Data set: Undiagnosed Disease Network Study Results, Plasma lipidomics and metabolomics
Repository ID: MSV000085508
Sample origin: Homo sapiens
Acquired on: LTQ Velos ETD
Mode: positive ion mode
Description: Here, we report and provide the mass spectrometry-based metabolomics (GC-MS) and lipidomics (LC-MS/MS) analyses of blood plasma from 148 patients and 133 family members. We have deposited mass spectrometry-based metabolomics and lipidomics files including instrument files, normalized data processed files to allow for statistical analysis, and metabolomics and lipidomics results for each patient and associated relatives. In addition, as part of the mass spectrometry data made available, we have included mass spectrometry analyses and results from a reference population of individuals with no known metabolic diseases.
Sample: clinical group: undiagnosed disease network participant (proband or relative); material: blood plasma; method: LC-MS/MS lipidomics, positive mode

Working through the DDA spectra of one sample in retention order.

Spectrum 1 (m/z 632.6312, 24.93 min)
264.2684; 100 (C18H34N+) | 278.2838; 79 (C19H36N+) | 282.2787; 20 (C18H36NO+) | 296.2945; 16 (C19H38NO+) | 252.2684; 13 (C17H34N+) | 266.2840; 10 (C18H36N+) | 614.6234; 3 | 632.6332; 3 (C42H82NO2+ precursor) | 368.3888; 2
Level 3: Cer 42:1;O2 | C42H83NO3 | [M+H-H2O]+.

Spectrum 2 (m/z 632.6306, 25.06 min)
264.2688; 100 (C18H34N+) | 614.5674; 94 | 602.5908; 17 | 282.2561; 9 | 368.3914; 7 | 252.2628; 3
Cer 18:1;O2/24:0, C42H83NO3, [M+H-H2O]+; ceramide by its class-specific fragments.

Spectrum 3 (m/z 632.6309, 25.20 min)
264.2682; 100 (C18H34N+) | 282.2787; 20 (C18H36NO+) | 252.2682; 12 (C17H34N+) | 368.3880; 2
Lipid: Cer 18:1;O2/24:0 (C42H83NO3, [M+H-H2O]+).

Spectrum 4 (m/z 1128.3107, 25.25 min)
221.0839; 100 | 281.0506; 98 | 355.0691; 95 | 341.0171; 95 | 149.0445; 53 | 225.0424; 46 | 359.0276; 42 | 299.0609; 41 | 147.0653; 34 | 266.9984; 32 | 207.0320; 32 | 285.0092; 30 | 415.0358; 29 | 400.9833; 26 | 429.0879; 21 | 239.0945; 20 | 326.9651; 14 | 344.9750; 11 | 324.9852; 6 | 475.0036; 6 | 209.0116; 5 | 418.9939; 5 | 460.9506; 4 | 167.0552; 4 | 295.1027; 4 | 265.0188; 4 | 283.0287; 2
No annotation.

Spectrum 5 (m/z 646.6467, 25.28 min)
278.2835; 100 (C19H36N+) | 296.2943; 21 (C19H38NO+) | 266.2839; 13 (C18H36N+) | 264.2683; 6 (C18H34N+) | 368.3881; 2
The ion is C43H84NO2+.

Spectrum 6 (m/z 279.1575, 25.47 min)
149.0229; 100 (C8H5O3+)
C16H23O4+; most likely C16H22O4 as [M+H]+. No structure assigned.
Candidates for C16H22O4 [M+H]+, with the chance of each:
  0.29 Dibutyl phthalate, CCCCOC(=O)c1ccccc1C(=O)OCCCC
  0.07 Diisobutyl phthalate, CC(C)COC(=O)c1ccccc1C(=O)OCC(C)C
  0.07 Octyl hydrogen phthalate, CCCCCCCCOC(=O)c1ccccc1C(=O)O
  0.57 none of these

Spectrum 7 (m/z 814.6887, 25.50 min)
519.4397; 100 (C33H59O4+) | 517.4241; 75 (C33H57O4+) | 184.0730; 56 | 597.4871; 41 (C39H65O4+) | 95.0851; 37 (C7H11+) | 121.1009; 31 (C9H13+) | 109.1009; 29 (C8H13+) | 599.5026; 26 (C39H67O4+) | 543.4398; 23 (C35H59O4+) | 163.1478; 22 (C12H19+) | 571.4706; 21 (C37H63O4+) | 135.1166; 20 (C10H15+) | 93.0695; 19 (C7H9+) | 263.2364; 17 (C18H31O+) | 337.2731; 17 (C21H37O3+) | 261.2205; 16 (C18H29O+) | 123.1165; 16 (C9H15+) | 107.0852; 16 (C8H11+) | 149.1322; 14 (C11H17+) | 183.1739; 11 (C12H23O+) | 133.1009; 11 (C10H13+) | 161.1320; 11 (C12H17+) | 243.2101; 10 (C18H27+) | 545.4557; 9 (C35H61O4+) | 97.1007; 8 (C7H13+) | 147.1166; 8 (C11H15+) | 257.2105; 8 (C15H29O3+) | 91.0538; 8 (C7H7+)
Level 3: TG 48:5 | C51H88O6 | [M+NH4]+.

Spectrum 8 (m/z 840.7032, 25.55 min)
545.4557; 100 (C35H61O4+) | 543.4401; 76 (C35H59O4+) | 597.4871; 54 (C39H65O4+) | 121.1009; 38 (C9H13+) | 95.0851; 34 (C7H11+) | 135.1166; 30 (C10H15+) | 109.1009; 26 (C8H13+) | 261.2207; 21 (C18H29O+) | 93.0695; 19 (C7H9+) | 107.0852; 17 (C8H11+) | 569.4548; 17 (C37H61O4+) | 571.4706; 16 (C37H63O4+) | 209.1897; 16 (C14H25O+) | 263.2366; 16 (C18H31O+) | 149.1322; 15 (C11H17+) | 123.1166; 15 (C9H15+) | 133.1010; 14 (C10H13+) | 163.1478; 12 (C12H19+) | 161.1322; 12 (C12H17+) | 147.1166; 11 (C11H15+) | 775.5433; 11 | 337.2730; 10 (C21H37O3+) | 119.0853; 10 (C9H11+) | 283.2260; 10 (C17H31O3+) | 599.5020; 9 (C39H67O4+) | 573.4871; 9 (C37H65O4+) | 91.0538; 9 (C7H7+) | 97.1008; 9 (C7H13+)
Level 3: TG 50:6 | C53H90O6 | [M+NH4]+. Sum composition; the individual chains are not resolved.
